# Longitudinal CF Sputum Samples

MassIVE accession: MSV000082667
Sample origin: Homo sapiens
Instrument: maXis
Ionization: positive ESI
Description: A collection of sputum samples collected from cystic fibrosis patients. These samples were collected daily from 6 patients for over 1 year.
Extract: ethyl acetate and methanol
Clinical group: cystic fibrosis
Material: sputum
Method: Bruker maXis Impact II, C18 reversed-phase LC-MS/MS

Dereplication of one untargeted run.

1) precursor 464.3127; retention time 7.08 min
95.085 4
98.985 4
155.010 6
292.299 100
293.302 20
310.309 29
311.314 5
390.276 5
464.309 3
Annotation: LPE O-18:2, C23H46NO6P, [M+H]+ (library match). (ether lysophosphatidylethanolamine).
Fragment ions: 155.010: C3H8O5P+; 292.299: C20H38N+; 310.309: C20H40NO+; 390.276: C20H41NO4P+; 464.309: C23H47NO6P+ precursor

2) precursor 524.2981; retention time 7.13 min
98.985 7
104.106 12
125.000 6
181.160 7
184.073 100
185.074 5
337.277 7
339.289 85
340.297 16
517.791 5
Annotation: Lipid LPS 18:1 (C24H46NO9P, [M+H]+); chains and positions are not fixed.
Fragment ions: 98.985: H4O4P+; 125.000: C2H6O4P+; 184.073: C5H15NO4P+; 339.289: C21H39O3+

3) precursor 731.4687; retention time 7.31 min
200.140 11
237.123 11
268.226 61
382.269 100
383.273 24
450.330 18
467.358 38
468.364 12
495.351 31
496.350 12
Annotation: C38H63N6O8+; most likely C38H62N6O8 as [M+H]+. No structure assigned. Likely class: Polypeptides.
Fragment ions: 237.123: C12H17N2O3+; 268.226: C16H30NO2+; 382.269: C20H36N3O4+; 450.330: C25H44N3O4+; 468.364: C22H50N3O7+; 495.351: C26H47N4O5+
Chance of each structure for C38H62N6O8 [M+H]+: CCCCCCCCCCCCCC(=O)NCC(=O)NC(CC(N)=O)C(=O)NC(C(=O)NC(Cc1ccccc1)C(=O)NC(C)C(=O)O)C(C)CC (in silico): 0.13; none of these: 0.87

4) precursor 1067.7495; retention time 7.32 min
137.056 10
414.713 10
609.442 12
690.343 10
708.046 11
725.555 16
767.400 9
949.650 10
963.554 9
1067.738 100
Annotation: Unassigned.

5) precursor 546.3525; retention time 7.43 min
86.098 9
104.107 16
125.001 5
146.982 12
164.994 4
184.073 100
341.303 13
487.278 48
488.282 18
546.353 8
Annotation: The ion is C26H54NNaO7P+. Likely class: Glycerophospholipids.
Fragment ions: 104.107: C5H14NO+; 146.982: C2H5NaO4P+; 341.303: C21H41O3+; 487.278: C23H45NaO7P+; 546.353: C26H54NNaO7P+ precursor

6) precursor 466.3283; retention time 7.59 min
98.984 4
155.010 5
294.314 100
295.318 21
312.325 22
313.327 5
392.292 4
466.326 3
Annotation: C23H49NO6P+; most likely C23H48NO6P as [M+H]+. No structure assigned. Likely class: Glycerophospholipids.
Fragment ions: 155.010: C3H8O5P+; 294.314: C20H40N+; 312.325: C20H42NO+; 466.326: C23H49NO6P+ precursor
Chance of each structure for C23H48NO6P [M+H]+: CCCCCCCCC=CCCCCCCCCNCCOP(=O)(O)OCC(O)CO (in silico): 0.09; none of these: 0.91

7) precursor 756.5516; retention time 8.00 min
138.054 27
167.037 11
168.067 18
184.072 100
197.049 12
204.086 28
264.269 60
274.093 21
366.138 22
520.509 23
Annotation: Lipid: PC 34:3 (C42H78NO8P, [M+H]+).
Fragment ions: 138.054: C7H8NO2+; 184.072: C5H15NO4P+; 204.086: C8H14NO5+; 264.269: C18H34N+; 520.509: C34H66NO2+

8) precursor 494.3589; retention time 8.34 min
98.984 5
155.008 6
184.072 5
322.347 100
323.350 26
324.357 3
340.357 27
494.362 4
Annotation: Lipid LPE O-20:1 (C25H52NO6P, [M+H]+); chains and positions are not fixed.
Fragment ions: 98.984: H4O4P+; 184.072: C5H15NO4P+; 322.347: C22H44N+; 340.357: C22H46NO+; 494.362: C25H53NO6P+ precursor

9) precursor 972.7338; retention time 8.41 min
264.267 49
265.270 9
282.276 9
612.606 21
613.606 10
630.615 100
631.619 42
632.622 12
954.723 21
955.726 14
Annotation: C54H102NO13+; most likely C54H101NO13 as [M+H]+. No structure assigned. Likely class: Sphingolipids.
Fragment ions: 264.267: C18H34N+; 612.606: C42H78NO+; 630.615: C42H80NO2+; 954.723: C54H100NO12+; 955.726: C54H101NO12+•

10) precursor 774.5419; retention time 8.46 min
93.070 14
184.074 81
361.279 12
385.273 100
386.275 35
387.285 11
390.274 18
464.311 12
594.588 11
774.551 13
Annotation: The ion is C45H77NO7P+. Likely class: Glycerophospholipids.
Fragment ions: 93.070: C7H9+; 184.074: C5H15NO4P+; 385.273: C25H37O3+; 390.274: C24H38O4+•; 464.311: C23H47NO6P+

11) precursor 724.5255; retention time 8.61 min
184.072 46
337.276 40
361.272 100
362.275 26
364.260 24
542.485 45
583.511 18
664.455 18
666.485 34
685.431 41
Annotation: The ion is C41H75NO7P+. Likely class: Glycerophospholipids.
Fragment ions: 184.072: C5H15NO4P+; 337.276: C24H35N+•; 361.272: C23H37O3+; 364.260: C18H39NO4P+; 666.485: C38H69NO6P+

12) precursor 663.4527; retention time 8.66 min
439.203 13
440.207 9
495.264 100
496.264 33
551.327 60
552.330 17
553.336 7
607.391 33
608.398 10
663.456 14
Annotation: Tris(2,4-di-tert-butylphenyl)phosphate, C42H63O4P, [M+H]+, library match (level 2). SMILES CC(C)(C)c1ccc(OP(=O)(Oc2ccc(C(C)(C)C)cc2C(C)(C)C)Oc2ccc(C(C)(C)C)cc2C(C)(C)C)c(C(C)(C)C)c1. Compound class: Organic phosphoric acids and derivatives.
Fragment ions: 439.203: C26H32O4P+; 495.264: C30H40O4P+; 551.327: C34H48O4P+; 607.391: C38H56O4P+; 663.456: C42H64O4P+ precursor

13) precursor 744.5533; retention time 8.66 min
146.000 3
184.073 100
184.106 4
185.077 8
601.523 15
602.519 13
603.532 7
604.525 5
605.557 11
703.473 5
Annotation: The ion is C41H79NO8P+. Likely class: Glycerophospholipids.
Fragment ions: 184.073: C5H15NO4P+; 603.532: C39H71O4+

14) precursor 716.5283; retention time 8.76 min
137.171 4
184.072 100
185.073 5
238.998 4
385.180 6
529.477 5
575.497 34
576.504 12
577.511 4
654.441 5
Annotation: Unknown.

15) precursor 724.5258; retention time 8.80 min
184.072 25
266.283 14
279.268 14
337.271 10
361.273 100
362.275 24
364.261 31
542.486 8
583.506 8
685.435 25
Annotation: The ion is C41H75NO7P+. Likely class: Glycerophospholipids.
Fragment ions: 184.072: C5H15NO4P+; 266.283: C18H36N+; 279.268: C19H35O+; 361.273: C23H37O3+; 364.261: C18H39NO4P+; 583.506: C39H67O3+

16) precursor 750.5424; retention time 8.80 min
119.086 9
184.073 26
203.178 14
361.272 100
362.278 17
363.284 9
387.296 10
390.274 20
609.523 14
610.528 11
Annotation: The ion is C43H77NO7P+. Likely class: Glycerophospholipids.
Fragment ions: 119.086: C9H11+; 184.073: C5H15NO4P+; 203.178: C15H23+; 361.272: C23H37O3+; 609.523: C41H69O3+; 610.528: C37H73NO3P+

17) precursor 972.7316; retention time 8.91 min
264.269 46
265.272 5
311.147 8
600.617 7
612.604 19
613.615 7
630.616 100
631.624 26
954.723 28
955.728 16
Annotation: C54H102NO13+; most likely C54H101NO13 as [M+H]+. No structure assigned. Likely class: Sphingolipids.
Fragment ions: 630.616: C42H80NO2+; 954.723: C54H100NO12+; 955.728: C54H101NO12+•

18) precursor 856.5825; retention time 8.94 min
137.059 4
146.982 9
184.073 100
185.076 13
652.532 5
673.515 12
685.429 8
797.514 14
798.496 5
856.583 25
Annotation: Lipid PC 42:9 (C50H82NO8P, [M+H]+); chains and positions are not fixed.
Fragment ions: 184.073: C5H15NO4P+; 856.583: C50H83NO8P+ precursor

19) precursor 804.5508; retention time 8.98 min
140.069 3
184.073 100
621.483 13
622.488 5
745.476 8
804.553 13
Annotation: Lipid PC 38:7 (C46H78NO8P, [M+H]+); chains and positions are not fixed.
Fragment ions: 184.073: C5H15NO4P+; 621.483: C34H70O7P+; 745.476: C43H70O8P+; 804.553: C46H79NO8P+ precursor

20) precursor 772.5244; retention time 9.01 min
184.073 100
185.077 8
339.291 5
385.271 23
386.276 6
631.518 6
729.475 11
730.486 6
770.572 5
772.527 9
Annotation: The ion is C43H76NNaO7P+. Likely class: Glycerophospholipids. This ion alone may not settle the call.

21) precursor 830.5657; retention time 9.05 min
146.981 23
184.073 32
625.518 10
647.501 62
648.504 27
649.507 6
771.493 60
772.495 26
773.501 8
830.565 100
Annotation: Lipid PC 38:5 (C46H82NO8P, [M+Na]+); chains and positions are not fixed.
Fragment ions: 146.981: C2H5NaO4P+; 625.518: C41H69O4+; 771.493: C43H73NaO8P+; 830.565: C46H82NNaO8P+ precursor

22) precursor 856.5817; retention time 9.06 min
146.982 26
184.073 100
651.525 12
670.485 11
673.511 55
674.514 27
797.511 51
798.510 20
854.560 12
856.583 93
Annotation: The ion is C48H84NNaO8P+. Likely class: Glycerophospholipids.

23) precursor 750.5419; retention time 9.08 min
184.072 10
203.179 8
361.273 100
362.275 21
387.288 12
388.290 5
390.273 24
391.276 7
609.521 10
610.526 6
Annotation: The ion is C43H77NO7P+. Likely class: Glycerophospholipids.
Fragment ions: 184.072: C5H15NO4P+; 203.179: C15H23+; 361.273: C23H37O3+; 387.288: C25H39O3+

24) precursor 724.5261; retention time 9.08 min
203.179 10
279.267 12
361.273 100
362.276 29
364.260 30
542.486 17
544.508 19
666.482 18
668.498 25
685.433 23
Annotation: The ion is C41H75NO7P+. Likely class: Glycerophospholipids.
Fragment ions: 203.179: C15H23+; 279.267: C19H35O+; 361.273: C23H37O3+; 364.260: C18H39NO4P+; 544.508: C36H66NO2+; 666.482: C38H69NO6P+; 668.498: C38H71NO6P+

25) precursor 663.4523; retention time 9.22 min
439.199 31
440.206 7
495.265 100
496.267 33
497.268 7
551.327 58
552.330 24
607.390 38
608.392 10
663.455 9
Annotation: C42H63O4P, seen as [M+H]+. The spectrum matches Tris(2,4-di-tert-butylphenyl)phosphate, CC(C)(C)c1ccc(OP(=O)(Oc2ccc(C(C)(C)C)cc2C(C)(C)C)Oc2ccc(C(C)(C)C)cc2C(C)(C)C)c(C(C)(C)C)c1 (MSI level 2). Compound class: Organic acids and derivatives > Organic phosphoric acids and derivatives.
Fragment ions: 495.265: C30H40O4P+; 551.327: C34H48O4P+; 607.390: C38H56O4P+; 663.455: C42H64O4P+ precursor

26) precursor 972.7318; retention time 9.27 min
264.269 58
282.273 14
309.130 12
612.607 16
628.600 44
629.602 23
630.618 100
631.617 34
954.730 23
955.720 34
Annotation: C54H102NO13+; most likely C54H101NO13 as [M+H]+. No structure assigned. Likely class: Sphingolipids.
Fragment ions: 264.269: C18H34N+; 612.607: C42H78NO+; 628.600: C42H78NO2+; 630.618: C42H80NO2+

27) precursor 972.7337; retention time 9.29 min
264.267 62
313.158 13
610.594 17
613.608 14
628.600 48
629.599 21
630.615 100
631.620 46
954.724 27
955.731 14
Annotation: C54H102NO13+; most likely C54H101NO13 as [M+H]+. No structure assigned. Likely class: Sphingolipids.
Fragment ions: 264.267: C18H34N+; 313.158: C23H21O+; 628.600: C42H78NO2+; 630.615: C42H80NO2+; 954.724: C54H100NO12+; 955.731: C54H101NO12+•

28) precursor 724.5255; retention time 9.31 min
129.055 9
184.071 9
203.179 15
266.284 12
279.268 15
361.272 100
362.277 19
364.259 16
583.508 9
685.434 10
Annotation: The ion is C41H75NO7P+. Likely class: Glycerophospholipids.
Fragment ions: 129.055: C6H9O3+; 203.179: C15H23+; 266.284: C18H36N+; 279.268: C19H35O+; 361.272: C23H37O3+; 364.259: C22H36O4+•; 583.508: C39H67O3+

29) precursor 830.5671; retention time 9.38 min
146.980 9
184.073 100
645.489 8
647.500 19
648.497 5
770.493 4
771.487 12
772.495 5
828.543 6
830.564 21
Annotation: The ion is C46H82NNaO8P+. Likely class: Glycerophospholipids.
Fragment ions: 146.980: C2H5NaO4P+; 830.564: C46H82NNaO8P+ precursor

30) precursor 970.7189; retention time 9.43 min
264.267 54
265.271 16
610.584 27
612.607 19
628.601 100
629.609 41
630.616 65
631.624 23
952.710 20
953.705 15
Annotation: C54H100NO13+; most likely C54H99NO13 as [M+H]+. No structure assigned. Likely class: Sphingolipids.
Fragment ions: 264.267: C18H34N+; 612.607: C42H78NO+; 628.601: C42H78NO2+; 629.609: C42H79NO2+•; 630.616: C42H80NO2+

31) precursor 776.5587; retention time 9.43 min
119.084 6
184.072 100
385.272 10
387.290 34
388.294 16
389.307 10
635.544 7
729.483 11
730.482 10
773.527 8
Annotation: The ion is C45H79NO7P+. Likely class: Glycerophospholipids.
Fragment ions: 184.072: C5H15NO4P+; 385.272: C25H37O3+; 387.290: C25H39O3+; 389.307: C28H39N+•

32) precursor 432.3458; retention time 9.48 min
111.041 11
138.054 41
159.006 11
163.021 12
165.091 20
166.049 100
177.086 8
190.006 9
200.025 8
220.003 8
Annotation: The ion is C27H46NO3+.
Fragment ions: 138.054: C7H8NO2+; 165.091: C10H13O2+; 166.049: C8H8NO3+

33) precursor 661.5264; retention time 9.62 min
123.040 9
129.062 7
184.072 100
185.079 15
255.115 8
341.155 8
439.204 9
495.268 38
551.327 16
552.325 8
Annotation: Level 3: SM 31:1;O2 | C36H73N2O6P | [M+H]+.

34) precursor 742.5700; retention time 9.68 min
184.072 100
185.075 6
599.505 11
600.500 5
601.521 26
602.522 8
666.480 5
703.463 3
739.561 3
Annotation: [M+H]+ of PC O-34:3, C42H80NO7P (rule-based lipid annotation).
Fragment ions: 184.072: C5H15NO4P+

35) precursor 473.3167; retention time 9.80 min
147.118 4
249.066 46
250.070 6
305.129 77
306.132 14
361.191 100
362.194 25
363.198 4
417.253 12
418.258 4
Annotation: C29H46O3P+; most likely C29H45O3P as [M+H]+. No structure assigned. Likely class: Benzene and substituted derivatives.
Fragment ions: 249.066: C13H14O3P+; 305.129: C17H22O3P+; 361.191: C21H30O3P+; 417.253: C25H38O3P+
Chance of each structure for C29H45O3P [M+H]+: CC(C)(C)c1ccc(OP(C)(=O)Oc2ccc(C(C)(C)C)cc2C(C)(C)C)c(C(C)(C)C)c1: 0.25; bis(2,4-ditert-butylphenyl) methyl phosphite, COP(Oc1ccc(C(C)(C)C)cc1C(C)(C)C)Oc1ccc(C(C)(C)C)cc1C(C)(C)C: 0.14; Cc1cc(C(C)(C)C)c(OP(O)Oc2ccc(C(C)(C)C)cc2C(C)(C)C)c(C(C)(C)C)c1: 0.11; none of these: 0.50

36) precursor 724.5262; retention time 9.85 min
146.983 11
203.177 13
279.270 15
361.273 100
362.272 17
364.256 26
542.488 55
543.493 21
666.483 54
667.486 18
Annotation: The ion is C41H75NO7P+. Likely class: Glycerophospholipids.
Fragment ions: 146.983: C4H4O4P+; 361.273: C23H37O3+; 666.483: C38H69NO6P+

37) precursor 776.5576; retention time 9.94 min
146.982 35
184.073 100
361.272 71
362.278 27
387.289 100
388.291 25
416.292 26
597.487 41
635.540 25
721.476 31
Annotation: The ion is C45H79NO7P+. Likely class: Glycerophospholipids.
Fragment ions: 184.073: C5H15NO4P+; 361.272: C23H37O3+; 387.289: C25H39O3+; 597.487: C39H65O4+; 635.540: C43H71O3+

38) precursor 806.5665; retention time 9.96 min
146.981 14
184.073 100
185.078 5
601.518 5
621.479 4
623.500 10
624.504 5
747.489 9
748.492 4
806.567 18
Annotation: C46H81NO8P+; most likely C46H80NO8P as [M+H]+. No structure assigned. Likely class: Glycerophospholipids.
Fragment ions: 184.073: C5H15NO4P+; 601.518: C39H69O4+; 806.567: C46H81NO8P+ precursor
